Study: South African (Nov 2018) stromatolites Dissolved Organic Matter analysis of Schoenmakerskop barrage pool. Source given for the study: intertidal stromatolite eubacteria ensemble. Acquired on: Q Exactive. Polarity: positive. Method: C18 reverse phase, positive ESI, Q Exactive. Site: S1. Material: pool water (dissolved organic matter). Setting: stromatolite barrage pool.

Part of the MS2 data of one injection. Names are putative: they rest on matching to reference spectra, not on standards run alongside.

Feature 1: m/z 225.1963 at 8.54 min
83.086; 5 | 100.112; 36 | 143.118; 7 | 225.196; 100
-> C13H24N2O, seen as [M+H]+; assigned to Dicyclohexylurea, O=C(NC1CCCCC1)NC1CCCCC1. Confidence 0.98.
Peaks: 83.086 C6H11+; 100.112 C6H14N+; 143.118 C7H15N2O+; 225.196 precursor
Candidates for C13H24N2O [M+H]+, with the chance of each: 0.98 Dicyclohexylurea, O=C(NC1CCCCC1)NC1CCCCC1; 0.02 other

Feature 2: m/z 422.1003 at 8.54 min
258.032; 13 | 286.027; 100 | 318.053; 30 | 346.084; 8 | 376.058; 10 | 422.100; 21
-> C20H20ClNO7, seen as [M+H]+. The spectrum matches O-Des[2-aminoethyl]-O-carboxymethyl dehydroamlodipine, O(CC(=O)O)Cc1nc(C)c(C(=O)OC)c(-c2ccccc2Cl)c1C(=O)OCC (MSI level 2).
Peaks: 286.027 C15H9ClNO3+; 318.053 C16H13ClNO4+; 346.084 C18H17ClNO4+; 376.058 C18H15ClNO6+; 422.100 precursor

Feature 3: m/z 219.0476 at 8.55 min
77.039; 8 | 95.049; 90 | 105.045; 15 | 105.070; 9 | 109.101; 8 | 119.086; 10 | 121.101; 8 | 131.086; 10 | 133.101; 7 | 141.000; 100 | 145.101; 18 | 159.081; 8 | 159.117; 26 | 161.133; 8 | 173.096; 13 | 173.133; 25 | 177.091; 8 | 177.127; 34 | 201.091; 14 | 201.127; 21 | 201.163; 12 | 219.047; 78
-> C12H10O2S, seen as [M+H]+; assigned to Diphenylsulfone, O=S(=O)(c1ccccc1)c1ccccc1. Confidence 0.92.
Peaks: 77.039 C6H5+ phenyl; 95.049 C6H7O+; 105.070 C8H9+; 119.086 C9H11+; 131.086 C10H11+; 141.000 C6H5O2S+; 159.081 C11H11O+; 219.047 precursor
Candidates for C12H10O2S [M+H]+, with the chance of each: 0.92 Diphenylsulfone, O=S(=O)(c1ccccc1)c1ccccc1; 0.08 other

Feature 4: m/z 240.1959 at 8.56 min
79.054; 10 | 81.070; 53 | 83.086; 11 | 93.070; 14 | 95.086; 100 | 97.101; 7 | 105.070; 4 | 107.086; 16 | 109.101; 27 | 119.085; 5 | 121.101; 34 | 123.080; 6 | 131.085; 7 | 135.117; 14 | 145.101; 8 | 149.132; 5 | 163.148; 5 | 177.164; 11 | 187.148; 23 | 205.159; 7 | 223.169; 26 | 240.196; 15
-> The ion is C14H26NO2+. Confidence 0.99.
Peaks: 79.054 C6H7+; 81.070 C6H9+; 83.086 C6H11+; 93.070 C7H9+; 95.086 C7H11+; 97.101 C7H13+; 107.086 C8H11+; 109.101 C8H13+; 119.085 C9H11+; 121.101 C9H13+; 123.080 C8H11O+; 131.085 C10H11+; 135.117 C10H15+; 145.101 C11H13+; 149.132 C11H17+; 163.148 C12H19+; 177.164 C13H21+; 187.148 C14H19+; 205.159 C14H21O+; 223.169 C14H23O2+; 240.196 precursor

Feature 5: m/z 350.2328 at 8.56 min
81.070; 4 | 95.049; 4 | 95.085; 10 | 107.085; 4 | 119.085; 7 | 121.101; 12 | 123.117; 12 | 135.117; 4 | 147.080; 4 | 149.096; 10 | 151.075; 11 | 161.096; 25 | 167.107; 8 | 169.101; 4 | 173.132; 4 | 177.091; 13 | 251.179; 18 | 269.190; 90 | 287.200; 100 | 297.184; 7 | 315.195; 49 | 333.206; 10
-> C20H32NO4+; most likely C20H28O4 as [M+NH4]+. No structure assigned. Confidence 0.99.
Peaks: 81.070 C6H9+; 95.085 C7H11+; 119.085 C9H11+; 121.101 C9H13+; 123.117 C9H15+; 135.117 C10H15+; 149.096 C10H13O+; 151.075 C9H11O2+; 161.096 C11H13O+; 167.107 C10H15O2+; 169.101 C13H13+; 173.132 C13H17+; 177.091 C11H13O2+; 251.179 C19H23+; 269.190 C19H25O+; 287.200 C19H27O2+; 297.184 C20H25O2+; 315.195 C20H27O3+; 333.206 C20H29O4+

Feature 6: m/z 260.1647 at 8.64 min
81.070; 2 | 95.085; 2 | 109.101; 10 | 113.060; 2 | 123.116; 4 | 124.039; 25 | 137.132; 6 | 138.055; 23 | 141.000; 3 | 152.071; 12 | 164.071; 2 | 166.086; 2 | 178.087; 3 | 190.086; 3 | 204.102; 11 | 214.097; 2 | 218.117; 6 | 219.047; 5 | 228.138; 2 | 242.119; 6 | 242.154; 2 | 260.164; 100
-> The ion is C16H22NO2+. Confidence 1.00.
Peaks: 81.070 C6H9+; 95.085 C7H11+; 109.101 C8H13+; 113.060 C6H9O2+; 123.116 C9H15+; 124.039 C6H6NO2+; 137.132 C10H17+; 138.055 C7H8NO2+; 152.071 C8H10NO2+; 164.071 C9H10NO2+; 166.086 C9H12NO2+; 178.087 C10H12NO2+; 190.086 C11H12NO2+; 204.102 C12H14NO2+; 218.117 C13H16NO2+; 228.138 C15H18NO+; 242.154 C16H20NO+; 260.164 precursor

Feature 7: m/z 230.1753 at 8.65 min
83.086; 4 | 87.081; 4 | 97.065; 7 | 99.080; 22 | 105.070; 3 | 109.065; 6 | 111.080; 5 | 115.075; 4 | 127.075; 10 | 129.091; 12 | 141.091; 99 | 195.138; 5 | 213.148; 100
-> C12H24NO3+; most likely C12H20O3 as [M+NH4]+. No structure assigned. Confidence 0.94.
Peaks: 83.086 C6H11+; 87.081 C5H11O+; 97.065 C6H9O+; 99.080 C6H11O+; 109.065 C7H9O+; 111.080 C7H11O+; 127.075 C7H11O2+; 129.091 C7H13O2+; 141.091 C8H13O2+; 195.138 C12H19O2+; 213.148 C12H21O3+

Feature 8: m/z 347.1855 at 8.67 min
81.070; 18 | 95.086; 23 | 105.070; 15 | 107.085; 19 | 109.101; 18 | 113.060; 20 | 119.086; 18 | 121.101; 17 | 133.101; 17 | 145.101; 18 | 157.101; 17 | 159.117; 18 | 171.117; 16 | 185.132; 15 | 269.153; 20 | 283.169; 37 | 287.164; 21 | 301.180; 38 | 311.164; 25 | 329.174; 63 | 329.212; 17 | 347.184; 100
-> The ion is C20H27O5+. Confidence 1.00.
Peaks: 81.070 C6H9+; 95.086 C7H11+; 105.070 C8H9+; 107.085 C8H11+; 109.101 C8H13+; 113.060 C6H9O2+; 119.086 C9H11+; 121.101 C9H13+; 133.101 C10H13+; 145.101 C11H13+; 157.101 C12H13+; 159.117 C12H15+; 171.117 C13H15+; 185.132 C14H17+; 269.153 C18H21O2+; 283.169 C19H23O2+; 287.164 C18H23O3+; 301.180 C19H25O3+; 311.164 C20H23O3+; 329.174 C20H25O4+; 347.184 precursor
